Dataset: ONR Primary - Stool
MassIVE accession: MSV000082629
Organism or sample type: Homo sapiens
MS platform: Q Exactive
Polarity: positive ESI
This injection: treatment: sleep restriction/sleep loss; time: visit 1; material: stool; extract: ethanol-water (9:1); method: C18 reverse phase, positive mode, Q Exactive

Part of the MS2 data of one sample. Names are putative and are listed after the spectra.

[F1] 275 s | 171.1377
strong (>30%): 55.055 [C4H7+ loss of C6H12O2] 83.086 [C6H11+ loss of C4H8O2] 97.101 [C7H13+ loss of C3H6O2] 125.096 [C8H13O+ loss of C2H6O]
medium (5-30%): 55.018 [C3H3O+ loss of C7H16O] 67.054 [C5H7+ loss of C5H12O2] 69.034 [C4H5O+ loss of C6H14O] 69.070 [C5H9+ loss of C5H10O2] 72.045 79.054 [C6H7+ loss of C4H12O2] 81.070 [C6H9+ loss of C4H10O2] 89.071 107.085 [C8H11+ loss of C2H8O2] 129.070 143.085 156.093
weak (<5%): 83.049 [C5H7O+ loss of C5H12O] 93.070 [C7H9+ loss of C3H10O2] 111.080 [C7H11O+ loss of C3H8O] 128.062 148.977 153.091
[F2] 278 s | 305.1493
strong (>30%): 245.128 [C14H17N2O2+ loss of C2H4O2] 287.138 [C16H19N2O3+ loss of H2O]
medium (5-30%): 81.070 [C6H9+] 93.070 [C7H9+] 95.086 [C7H11+] 105.070 [C8H9+] 107.086 [C8H11+ loss of C8H10N2O4] 109.065 [C7H9O+ loss of C9H12N2O3] 119.086 [C9H11+ loss of C7H10N2O4] 121.101 [C9H13+ loss of C7H8N2O4] 135.080 [C9H11O+ loss of C7H10N2O3] 138.091 [C8H12NO+ loss of C8H9NO3] 149.096 [C10H13O+ loss of C6H8N2O3] 160.076 [C10H10NO+ loss of C6H11NO3] 161.096 [C11H13O+ loss of C5H8N2O3] 214.122 [C14H16NO+ loss of C2H5NO3] 217.134 [C13H17N2O+ loss of C3H4O3] 242.116 259.144 [C15H19N2O2+ loss of CH2O2] 286.180 288.141 305.145
[F3] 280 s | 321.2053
strong (>30%): 81.070 [C6H9+] 107.085 [C8H11+] 109.065 [C7H9O+] 137.060 [C8H9O2+ loss of C11H20O2] 149.096 [C10H13O+ loss of C9H16O3] 303.159 303.195 [C19H27O3+ loss of H2O] 321.205 [C19H29O4+ (precursor)]
medium (5-30%): 93.070 [C7H9+] 95.049 [C6H7O+] 95.086 [C7H11+] 97.065 [C6H9O+] 105.070 [C8H9+] 119.085 [C9H11+] 121.065 [C8H9O+] 133.101 [C10H13+ loss of C9H16O4] 135.080 [C9H11O+ loss of C10H18O3] 145.101 [C11H13+ loss of C8H16O4] 151.075 [C9H11O2+ loss of C10H18O2] 159.117 [C12H15+ loss of C7H14O4] 175.112 [C12H15O+ loss of C7H14O3] 285.186
[F4] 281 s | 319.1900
strong (>30%): 81.070 [C6H9+] 93.070 [C7H9+] 95.086 [C7H11+] 105.070 [C8H9+] 107.085 [C8H11+] 109.065 [C7H9O+] 119.086 [C9H11+] 123.081 [C8H11O+ loss of C11H16O3] 133.101 [C10H13+ loss of C9H14O4] 135.081 [C9H11O+ loss of C10H16O3] 149.096 [C10H13O+ loss of C9H14O3] 163.112 [C11H15O+ loss of C8H12O3] 301.180 [C19H25O3+ loss of H2O] 319.190 [C19H27O4+ (precursor)]
medium (5-30%): 71.049 [C4H7O+] 85.065 [C5H9O+] 95.049 [C6H7O+] 127.112 [C8H15O+ loss of C11H12O3] 159.117 [C12H15+ loss of C7H12O4] 161.096 [C11H13O+ loss of C8H14O3] 175.112 [C12H15O+ loss of C7H12O3] 301.216
[F5] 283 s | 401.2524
strong (>30%): 55.055 [C4H7+] 69.070 [C5H9+] 79.054 [C6H7+] 81.070 [C6H9+] 83.086 [C6H11+] 93.070 [C7H9+] 97.101 [C7H13+] 107.086 [C8H11+] 121.101 [C9H13+] 125.096 [C8H13O+] 139.112 [C9H15O+] 189.112 [C9H17O4+] 203.128 [C10H19O4+ loss of C11H18O3]
medium (5-30%): 67.055 [C5H7+] 83.049 [C5H7O+] 95.086 [C7H11+] 97.065 [C6H9O+] 109.102 [C8H13+] 111.081 [C7H11O+] 119.085 [C9H11+] 135.080 [C9H11O+] 175.096 [C8H15O4+]
[F6] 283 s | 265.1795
strong (>30%): 67.055 [C5H7+ loss of C11H18O3] 81.070 [C6H9+ loss of C10H16O3] 93.070 [C7H9+ loss of C9H16O3] 95.049 [C6H7O+ loss of C10H18O2] 95.086 [C7H11+ loss of C9H14O3] 99.044 [C5H7O2+ loss of C11H18O] 99.080 [C6H11O+ loss of C10H14O2] 105.070 [C8H9+ loss of C8H16O3] 107.085 [C8H11+ loss of C8H14O3] 109.101 [C8H13+ loss of C8H12O3] 119.085 [C9H11+ loss of C7H14O3] 121.101 [C9H13+ loss of C7H12O3] 123.080 [C8H11O+ loss of C8H14O2] 125.096 [C8H13O+ loss of C8H12O2] 133.101 [C10H13+ loss of C6H12O3] 135.080 [C9H11O+ loss of C7H14O2] 145.101 [C11H13+ loss of C5H12O3] 149.096 [C10H13O+ loss of C6H12O2] 151.112 [C10H15O+ loss of C6H10O2] 163.112 [C11H15O+ loss of C5H10O2] 247.169 [C16H23O2+ loss of H2O] 265.178 [C16H25O3+ (precursor)]
[F7] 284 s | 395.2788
strong (>30%): 125.096 [C8H13O+] 127.112 [C8H15O+] 289.154
medium (5-30%): 69.034 [C4H5O+] 71.050 [C4H7O+] 85.065 [C5H9O+] 93.070 [C7H9+] 95.086 [C7H11+] 99.044 [C5H7O2+] 99.081 [C6H11O+] 107.049 [C7H7O+] 107.086 [C8H11+] 109.065 [C7H9O+] 109.101 [C8H13+] 119.086 [C9H11+] 121.101 [C9H13+] 123.080 [C8H11O+] 133.101 [C10H13+] 151.112 [C10H15O+] 165.128 [C11H17O+] 189.127 [C13H17O+] 271.120
[F8] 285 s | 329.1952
strong (>30%): 81.070 [C6H9+] 95.086 [C7H11+] 97.101 [C7H13+] 99.080 [C6H11O+] 125.096 [C8H13O+] 141.091 [C8H13O2+ loss of C9H16O4] 189.112 [C9H17O4+ loss of C8H12O2]
medium (5-30%): 67.055 [C5H7+] 69.070 [C5H9+] 83.086 [C6H11+] 93.070 [C7H9+] 99.044 [C5H7O2+] 105.070 [C8H9+] 107.085 [C8H11+] 109.102 [C8H13+] 121.101 [C9H13+] 123.080 [C8H11O+] 133.101 [C10H13+ loss of C7H16O6] 143.107 [C8H15O2+ loss of C9H14O4] 149.096 [C10H13O+ loss of C7H16O5] 153.090 [C9H13O2+ loss of C8H16O4] 159.117 [C12H15+ loss of C5H14O6]
[F9] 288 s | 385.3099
strong (>30%): 95.085 [C7H11+] 385.310 [C26H41O2+ (precursor)]
medium (5-30%): 81.070 [C6H9+] 93.070 [C7H9+] 107.085 [C8H11+] 109.101 [C8H13+] 119.085 [C9H11+] 121.101 [C9H13+] 123.117 [C9H15+] 129.091 [C7H13O2+] 133.101 [C10H13+] 135.117 [C10H15+] 145.101 [C11H13+] 147.117 [C11H15+] 159.117 [C12H15+] 161.132 [C12H17+] 213.164 [C16H21+ loss of C10H20O2] 215.179 [C16H23+ loss of C10H18O2] 227.179 [C17H23+ loss of C9H18O2] 253.195 [C19H25+ loss of C7H16O2] 349.289 [C26H37+ loss of 2 H2O] 367.299 [C26H39O+ loss of H2O]
[F10] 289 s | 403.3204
strong (>30%): 145.101 [C11H13+] 385.310 [C26H41O2+ loss of H2O]
medium (5-30%): 81.070 [C6H9+] 83.086 [C6H11+] 95.086 [C7H11+] 107.086 [C8H11+] 109.101 [C8H13+] 119.085 [C9H11+] 121.101 [C9H13+] 129.091 [C7H13O2+] 133.101 [C10H13+] 135.117 [C10H15+] 147.117 [C11H15+] 159.117 [C12H15+] 161.133 [C12H17+] 171.117 [C13H15+] 199.147 [C15H19+] 213.164 [C16H21+ loss of C10H22O3] 227.179 [C17H23+ loss of C9H20O3] 253.195 367.300 [C26H39O+ loss of 2 H2O] 403.321 [C26H43O3+ (precursor)]
[F11] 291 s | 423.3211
strong (>30%): 81.070 [C6H9+] 95.086 [C7H11+] 114.091 [C6H12NO+] 115.087 [C5H11N2O+] 131.118 [C6H15N2O+] 157.098 [C7H13N2O2+] 240.233 [C15H30NO+ loss of C9H13NO3] 257.190 387.301 [C24H39N2O2+ loss of 2 H2O] 405.311 [C24H41N2O3+ loss of H2O]
medium (5-30%): 67.055 [C5H7+] 93.070 [C7H9+] 107.086 [C8H11+] 109.101 [C8H13+] 121.101 [C9H13+] 125.096 [C8H13O+] 130.065 [C9H8N+] 131.085 [C10H11+] 133.101 [C10H13+] 145.101 [C11H13+] 147.080 [C10H11O+] 229.195 [C17H25+ loss of C7H18N2O4]
[F12] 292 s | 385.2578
strong (>30%): 55.055 [C4H7+] 67.055 [C5H7+] 79.054 [C6H7+] 81.070 [C6H9+] 83.086 [C6H11+] 95.085 [C7H11+] 97.101 [C7H13+] 107.086 [C8H11+] 123.117 [C9H15+] 125.096 [C8H13O+] 133.101 [C10H13+] 187.133 [C10H19O3+ loss of C11H18O3] 385.259 [C21H37O6+ (precursor)]
medium (5-30%): 59.050 [C3H7O+] 69.070 [C5H9+] 71.049 [C4H7O+] 93.070 [C7H9+] 105.070 [C8H9+] 109.101 [C8H13+] 111.080 [C7H11O+] 119.086 [C9H11+] 293.211 [C18H29O3+ loss of C3H8O3]
[F13] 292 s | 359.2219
strong (>30%): 359.220 [C22H31O4+ (precursor)]
medium (5-30%): 55.055 [C4H7+] 69.070 [C5H9+] 71.049 [C4H7O+] 81.070 [C6H9+] 83.086 [C6H11+] 93.070 [C7H9+] 95.086 [C7H11+] 107.086 [C8H11+] 109.065 [C7H9O+] 109.101 [C8H13+] 111.080 [C7H11O+] 119.085 [C9H11+] 121.101 [C9H13+] 123.080 [C8H11O+] 125.096 [C8H13O+] 127.112 [C8H15O+] 135.080 [C9H11O+] 147.117 [C11H15+] 149.096 [C10H13O+] 163.112 [C11H15O+ loss of C11H16O3] 189.128 [C13H17O+ loss of C9H14O3]
[F14] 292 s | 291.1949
strong (>30%): 119.085 [C9H11+ loss of C9H16O3] 273.185 [C18H25O2+ loss of H2O] 291.195 [C18H27O3+ (precursor)]
medium (5-30%): 67.055 [C5H7+] 79.054 [C6H7+] 81.070 [C6H9+] 93.070 [C7H9+ loss of C11H18O3] 95.085 [C7H11+ loss of C11H16O3] 105.070 [C8H9+ loss of C10H18O3] 107.049 [C7H7O+ loss of C11H20O2] 107.085 [C8H11+ loss of C10H16O3] 109.065 [C7H9O+ loss of C11H18O2] 121.101 [C9H13+ loss of C9H14O3] 123.080 [C8H11O+ loss of C10H16O2] 131.086 [C10H11+ loss of C8H16O3] 135.080 [C9H11O+ loss of C9H16O2] 145.101 [C11H13+ loss of C7H14O3] 147.080 [C10H11O+ loss of C8H16O2] 149.096 [C10H13O+ loss of C8H14O2] 161.096 [C11H13O+ loss of C7H14O2] 163.112 [C11H15O+ loss of C7H12O2] 166.086
[F15] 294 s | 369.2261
strong (>30%): 55.055 [C4H7+] 67.054 [C5H7+] 81.070 [C6H9+] 83.086 [C6H11+] 95.085 [C7H11+] 97.101 [C7H13+] 107.085 [C8H11+] 109.101 [C8H13+] 111.080 [C7H11O+] 121.101 [C9H13+] 125.096 [C8H13O+] 153.091 [C9H13O2+] 189.112 [C9H17O4+ loss of C11H16O2] 369.228 [C20H33O6+ (precursor)]
medium (5-30%): 69.070 [C5H9+] 79.055 [C6H7+] 93.070 [C7H9+] 99.044 [C5H7O2+] 119.085 [C9H11+] 135.081 [C9H11O+] 149.096 151.111 [C10H15O+]
[F16] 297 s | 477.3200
strong (>30%): 71.049 [C4H7O+] 93.070 [C7H9+] 95.086 [C7H11+] 99.044 [C5H7O2+] 107.086 [C8H11+] 109.065 [C7H9O+] 109.101 [C8H13+] 123.080 [C8H11O+] 125.096 [C8H13O+] 127.112 [C8H15O+] 149.096 [C10H13O+]
medium (5-30%): 59.050 [C3H7O+] 85.065 [C5H9O+] 95.049 [C6H7O+] 121.101 [C9H13+] 133.101 [C10H13+] 135.080 [C9H11O+] 161.096 [C11H13O+] 163.112 [C11H15O+] 165.091 [C10H13O2+] 183.102 [C10H15O3+] 189.127 [C13H17O+]
[F17] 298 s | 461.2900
strong (>30%): 71.049 [C4H7O+] 81.070 [C6H9+] 93.070 [C7H9+] 99.044 [C5H7O2+] 107.086 [C8H11+] 121.101 [C9H13+] 125.096 [C8H13O+] 127.112 [C8H15O+] 149.096 [C10H13O+] 155.107 [C9H15O2+] 163.112 [C11H15O+]
medium (5-30%): 85.065 [C5H9O+] 95.085 [C7H11+] 109.065 [C7H9O+] 109.101 [C8H13+] 111.080 [C7H11O+] 119.085 [C9H11+] 145.101 [C11H13+] 147.117 [C11H15+] 159.117 [C12H15+] 165.127 [C11H17O+] 167.107 [C10H15O2+]
[F18] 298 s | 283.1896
strong (>30%): 81.070 [C6H9+] 93.070 [C7H9+ loss of C9H18O4] 95.086 [C7H11+ loss of C9H16O4] 99.044 [C5H7O2+ loss of C11H20O2] 107.085 [C8H11+ loss of C8H16O4] 121.101 [C9H13+ loss of C7H14O4] 135.117 [C10H15+ loss of C6H12O4] 145.101 [C11H13+ loss of C5H14O4] 163.112 [C11H15O+ loss of C5H12O3] 227.128 [C12H19O4+ loss of C4H8]
medium (5-30%): 67.055 [C5H7+] 69.070 [C5H9+] 71.049 [C4H7O+] 79.054 [C6H7+] 83.086 [C6H11+] 95.049 [C6H7O+ loss of C10H20O3] 97.065 [C6H9O+ loss of C10H18O3] 105.070 [C8H9+ loss of C8H18O4] 119.086 [C9H11+ loss of C7H16O4] 139.112 [C9H15O+ loss of C7H12O3] 149.096 [C10H13O+ loss of C6H14O3] 181.122 [C11H17O2+ loss of C5H10O2]
[F19] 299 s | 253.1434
strong (>30%): 81.070 [C6H9+ loss of C8H12O4] 93.070 [C7H9+ loss of C7H12O4] 95.085 [C7H11+ loss of C7H10O4] 105.070 [C8H9+ loss of C6H12O4] 107.086 [C8H11+ loss of C6H10O4] 109.101 [C8H13+ loss of C6H8O4] 133.101 [C10H13+ loss of C4H8O4] 235.169 253.142 [C14H21O4+ (precursor)]
medium (5-30%): 67.055 [C5H7+ loss of C9H14O4] 69.070 [C5H9+ loss of C9H12O4] 71.086 [C5H11+ loss of C9H10O4] 85.065 [C5H9O+ loss of C9H12O3] 97.065 [C6H9O+ loss of C8H12O3] 99.080 [C6H11O+ loss of C8H10O3] 109.065 [C7H9O+ loss of C7H12O3] 119.086 [C9H11+ loss of C5H10O4] 123.081 [C8H11O+ loss of C6H10O3] 125.060 [C7H9O2+ loss of C7H12O2] 125.096 [C8H13O+ loss of C6H8O3] 147.117 [C11H15+ loss of C3H6O4] 151.112 [C10H15O+ loss of C4H6O3]
[F20] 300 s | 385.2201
strong (>30%): 67.055 [C5H7+] 81.070 [C6H9+] 83.086 [C6H11+] 93.070 [C7H9+] 95.086 [C7H11+] 97.101 [C7H13+] 109.101 [C8H13+] 111.080 [C7H11O+] 175.097 [C8H15O4+] 385.223 [C20H33O7+ (precursor)]
medium (5-30%): 55.055 [C4H7+] 69.070 [C5H9+] 79.054 [C6H7+] 97.065 [C6H9O+] 107.086 [C8H11+] 119.085 [C9H11+] 121.101 [C9H13+] 123.080 [C8H11O+] 125.096 [C8H13O+] 147.117 [C11H15+] 155.106 [C9H15O2+] 173.118 [C9H17O3+]
[F21] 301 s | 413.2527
strong (>30%): 55.055 [C4H7+] 67.055 [C5H7+] 81.070 [C6H9+] 83.086 [C6H11+] 93.070 [C7H9+] 95.086 [C7H11+] 97.101 [C7H13+] 107.085 [C8H11+] 109.101 [C8H13+] 123.080 [C8H11O+] 123.117 [C9H15+] 125.096 [C8H13O+] 133.101 [C10H13+] 189.112 [C9H17O4+] 413.253 [C22H37O7+ (precursor)]
medium (5-30%): 79.054 [C6H7+] 105.070 [C8H9+] 111.080 [C7H11O+] 119.085 [C9H11+] 145.101 [C11H13+] 159.117 [C12H15+] 227.127 [C12H19O4+ loss of C10H18O3]
[F22] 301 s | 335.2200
strong (>30%): 335.220 [C20H31O4+ (precursor)]
medium (5-30%): 81.070 [C6H9+] 85.065 [C5H9O+] 93.070 [C7H9+] 95.085 [C7H11+] 99.080 [C6H11O+] 105.070 [C8H9+] 107.086 [C8H11+] 109.065 [C7H9O+] 111.080 [C7H11O+] 121.101 [C9H13+] 123.080 [C8H11O+] 125.096 [C8H13O+] 133.101 [C10H13+] 147.117 [C11H15+ loss of C9H16O4] 149.096 [C10H13O+ loss of C10H18O3] 151.076 [C9H11O2+ loss of C11H20O2] 151.112 [C10H15O+ loss of C10H16O3] 163.112 [C11H15O+ loss of C9H16O3] 165.127 [C11H17O+ loss of C9H14O3] 207.138 [C13H19O2+ loss of C7H12O2] 317.211 [C20H29O3+ loss of H2O]
[F23] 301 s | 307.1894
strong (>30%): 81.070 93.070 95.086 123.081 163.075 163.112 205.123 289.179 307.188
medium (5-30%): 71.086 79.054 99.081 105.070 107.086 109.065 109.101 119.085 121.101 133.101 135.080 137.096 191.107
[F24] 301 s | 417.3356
strong (>30%): 81.070 [C6H9+] 95.085 [C7H11+] 107.086 [C8H11+] 109.101 [C8H13+] 145.101 [C11H13+] 159.117 [C12H15+] 381.315 [C27H41O+ loss of 2 H2O] 399.326 [C27H43O2+ loss of H2O]
medium (5-30%): 67.055 [C5H7+] 93.070 [C7H9+] 119.085 [C9H11+] 121.101 [C9H13+] 125.096 [C8H13O+] 133.102 [C10H13+] 147.117 [C11H15+] 157.101 [C12H13+] 173.132 [C13H17+] 199.149 [C15H19+] 227.180 [C17H23+ loss of C10H22O3] 255.210 [C19H27+ loss of C8H18O3] 294.138 417.339 [C27H45O3+ (precursor)]
[F25] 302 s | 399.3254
strong (>30%): 67.055 [C5H7+] 81.070 [C6H9+] 95.086 [C7H11+] 97.101 [C7H13+] 107.085 [C8H11+] 109.101 [C8H13+] 125.096 [C8H13O+] 145.101 [C11H13+] 159.117 [C12H15+] 381.315 [C27H41O+ loss of H2O] 399.325 [C27H43O2+ (precursor)]
medium (5-30%): 55.055 [C4H7+] 83.086 [C6H11+] 93.070 [C7H9+] 119.085 [C9H11+] 121.101 [C9H13+] 133.101 [C10H13+] 147.117 [C11H15+] 173.133 [C13H17+] 189.112 199.148 [C15H19+] 213.163 [C16H21+ loss of C11H22O2]

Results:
F1 (171.1377): Composition C10H19O2+; not identified further.
F2 (305.1493): Likely formula C16H20N2O4 ([M+H]+, ion C16H21N2O4+).
Structure candidates for C16H20N2O4 [M+H]+, most likely first: CCC1=C(C=C2NC(=O)C(CCC(=O)O)=C2C)NC(=O)C1C (8%); CCC1C(=O)NC(C=C2NC(=O)C(CCC(=O)O)=C2C)=C1C (8%); none of these (84%)
F3 (321.2053): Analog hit: FA 18:3;O2 | [M+H-H2O]+ | delta +27.9949 | +CO. That gives C19H29O4+. The link is tentative.
F4 (319.1900): Composition C19H27O4+; not identified further. Estimated probability 0.93.
F5 (401.2524): Likely formula C21H36O7 ([M+H]+, ion C21H37O7+). Estimated probability 0.78.
Structure candidates for C21H36O7 [M+H]+, most likely first: Bonactin, CCC(O)CC1CCC(C(C)C(=O)OC(C)CC2CCC(C(C)C(=O)O)O2)O1 (10%); none of these (90%)
F6 (265.1795): Composition C16H25O3+; not identified further. Estimated probability 1.00.
F7 (395.2788): Composition C23H39O5+; not identified further.
F8 (329.1952): Composition C17H29O6+; not identified further. Estimated probability 0.97.
F9 (385.3099): Composition C26H41O2+; not identified further. May be an in-source fragment of F10.
F10 (403.3204): Composition C26H43O3+; not identified further.
F11 (423.3211): Likely formula C24H42N2O4 ([M+H]+, ion C24H43N2O4+). Estimated probability 0.86.
F12 (385.2578): Best ion formula, uncertain: C21H37O6+.
F13 (359.2219): Composition C22H31O4+; not identified further. Estimated probability 1.00.
F14 (291.1949): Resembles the [M+H-2H2O]+ spectrum of FA 18:2;O3 (m/z 293.2111); the precursor differs by -H2. That gives C18H27O3+. Treat the relationship as a lead only.
F15 (369.2261): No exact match. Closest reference: 2-[5-[2-[2-[5-(2-oxopropyl)oxolan-2-yl]propanoyloxy]butyl]oxolan-2-yl]propanoic acid, CCC(CC1CCC(C(C)C(=O)O)O1)OC(=O)C(C)C1CCC(CC(C)=O)O1 ([M+H-H2O]+ 381.2272), shifted by -12.0000 (-C). Ion formula C20H33O6+. The formula is firmer than the structure.
F16 (477.3200): Composition C28H45O6+; not identified further. Estimated probability 0.95.
F17 (461.2900): Composition C27H41O6+; not identified further.
F18 (283.1896): Composition C16H27O4+; not identified further. Another ion of the same compound would help confirm this.
F19 (253.1434): Composition C14H21O4+; not identified further.
F20 (385.2201): Formula only (level 4): C20H32O7, [M+H]+.
F21 (413.2527): Precursor ion composition C22H37O7+; no structure assigned.
F22 (335.2200): Composition C20H31O4+; not identified further.
F23 (307.1894): No annotation.
F24 (417.3356): Composition C27H45O3+; not identified further.
F25 (399.3254): Composition C27H43O2+; not identified further.
